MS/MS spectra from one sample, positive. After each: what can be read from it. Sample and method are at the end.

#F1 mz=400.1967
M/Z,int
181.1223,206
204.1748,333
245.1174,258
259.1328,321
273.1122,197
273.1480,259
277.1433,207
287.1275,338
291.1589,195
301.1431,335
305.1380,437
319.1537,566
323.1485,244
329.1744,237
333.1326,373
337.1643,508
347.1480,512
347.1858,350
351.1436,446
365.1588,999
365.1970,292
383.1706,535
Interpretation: The ion is C19H30NO8+. Observed at 6.6 min.
Annotated peaks: 181.1223 = C11H17O2+ | 204.1748 = C14H22N+ | 259.1328 = C16H19O3+ | 273.1122 = C16H17O4+ | 273.1480 = C17H21O3+ | 277.1433 = C16H21O4+ | 287.1275 = C17H19O4+ | 291.1589 = C17H23O4+ | 301.1431 = C18H21O4+ | 305.1380 = C17H21O5+ | 319.1537 = C18H23O5+ | 323.1485 = C17H23O6+ | 333.1326 = C18H21O6+ | 337.1643 = C18H25O6+ | 351.1436 = C18H23O7+ | 365.1588 = C19H25O7+ | 383.1706 = C19H27O8+

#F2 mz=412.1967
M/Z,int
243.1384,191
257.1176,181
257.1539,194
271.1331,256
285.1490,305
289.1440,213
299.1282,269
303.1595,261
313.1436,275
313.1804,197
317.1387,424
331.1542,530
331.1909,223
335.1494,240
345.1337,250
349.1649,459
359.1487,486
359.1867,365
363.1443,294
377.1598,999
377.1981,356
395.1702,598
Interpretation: Ion C20H30NO8+, likely [M+NH4]+ of C20H26O8; structure open. Observed at 6.6 min.
Annotated peaks: 243.1384 = C16H19O2+ | 257.1539 = C17H21O2+ | 271.1331 = C17H19O3+ | 285.1490 = C18H21O3+ | 289.1440 = C17H21O4+ | 299.1282 = C18H19O4+ | 303.1595 = C18H23O4+ | 313.1436 = C19H21O4+ | 317.1387 = C18H21O5+ | 331.1542 = C19H23O5+ | 335.1494 = C18H23O6+ | 345.1337 = C19H21O6+ | 349.1649 = C19H25O6+ | 359.1487 = C20H23O6+ | 363.1443 = C19H23O7+ | 377.1598 = C20H25O7+ | 395.1702 = C20H27O8+

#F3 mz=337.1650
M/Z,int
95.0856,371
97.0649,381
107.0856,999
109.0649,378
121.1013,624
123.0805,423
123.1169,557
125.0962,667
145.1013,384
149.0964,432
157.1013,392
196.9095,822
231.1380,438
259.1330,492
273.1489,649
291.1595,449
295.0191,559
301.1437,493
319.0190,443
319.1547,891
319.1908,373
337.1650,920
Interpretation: Ion C18H25O6+, likely [M+H]+ of C18H24O6; structure open. Observed at 6.5 min.
Annotated peaks: 95.0856 = C7H11+ | 97.0649 = C6H9O+ | 107.0856 = C8H11+ | 109.0649 = C7H9O+ | 121.1013 = C9H13+ | 123.0805 = C8H11O+ | 123.1169 = C9H15+ | 125.0962 = C8H13O+ | 145.1013 = C11H13+ | 149.0964 = C10H13O+ | 157.1013 = C12H13+ | 231.1380 = C15H19O2+ | 259.1330 = C16H19O3+ | 273.1489 = C17H21O3+ | 291.1595 = C17H23O4+ | 301.1437 = C18H21O4+ | 319.1547 = C18H23O5+ | 337.1650 = C18H25O6+ (precursor)

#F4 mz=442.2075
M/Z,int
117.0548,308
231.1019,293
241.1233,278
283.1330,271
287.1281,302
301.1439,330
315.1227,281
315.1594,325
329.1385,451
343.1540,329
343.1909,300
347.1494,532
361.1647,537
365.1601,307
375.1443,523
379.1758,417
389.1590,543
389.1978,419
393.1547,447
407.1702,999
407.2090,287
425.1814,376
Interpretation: Ion C21H32NO9+, likely [M+NH4]+ of C21H28O9; structure open. Observed at 6.6 min.
Annotated peaks: 117.0548 = C5H9O3+ | 231.1019 = C14H15O3+ | 241.1233 = C16H17O2+ | 283.1330 = C18H19O3+ | 301.1439 = C18H21O4+ | 315.1227 = C18H19O5+ | 315.1594 = C19H23O4+ | 329.1385 = C19H21O5+ | 343.1540 = C20H23O5+ | 347.1494 = C19H23O6+ | 361.1647 = C20H25O6+ | 365.1601 = C19H25O7+ | 375.1443 = C20H23O7+ | 379.1758 = C20H27O7+ | 389.1590 = C21H25O7+ | 393.1547 = C20H25O8+ | 407.1702 = C21H27O8+ | 425.1814 = C21H29O9+

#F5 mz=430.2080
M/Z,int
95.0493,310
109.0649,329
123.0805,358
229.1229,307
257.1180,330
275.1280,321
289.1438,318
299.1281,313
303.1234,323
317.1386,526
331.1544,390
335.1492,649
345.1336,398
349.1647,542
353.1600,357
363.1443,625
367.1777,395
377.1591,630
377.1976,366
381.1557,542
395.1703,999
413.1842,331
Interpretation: The ion is C20H32NO9+. Observed at 6.5 min.
Annotated peaks: 95.0493 = C6H7O+ | 109.0649 = C7H9O+ | 123.0805 = C8H11O+ | 229.1229 = C15H17O2+ | 289.1438 = C17H21O4+ | 299.1281 = C18H19O4+ | 303.1234 = C17H19O5+ | 317.1386 = C18H21O5+ | 331.1544 = C19H23O5+ | 335.1492 = C18H23O6+ | 345.1336 = C19H21O6+ | 349.1647 = C19H25O6+ | 353.1600 = C18H25O7+ | 363.1443 = C19H23O7+ | 377.1591 = C20H25O7+ | 381.1557 = C19H25O8+ | 395.1703 = C20H27O8+

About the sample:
Source given for the study: environmental samples
Instrument: Q Exactive
Study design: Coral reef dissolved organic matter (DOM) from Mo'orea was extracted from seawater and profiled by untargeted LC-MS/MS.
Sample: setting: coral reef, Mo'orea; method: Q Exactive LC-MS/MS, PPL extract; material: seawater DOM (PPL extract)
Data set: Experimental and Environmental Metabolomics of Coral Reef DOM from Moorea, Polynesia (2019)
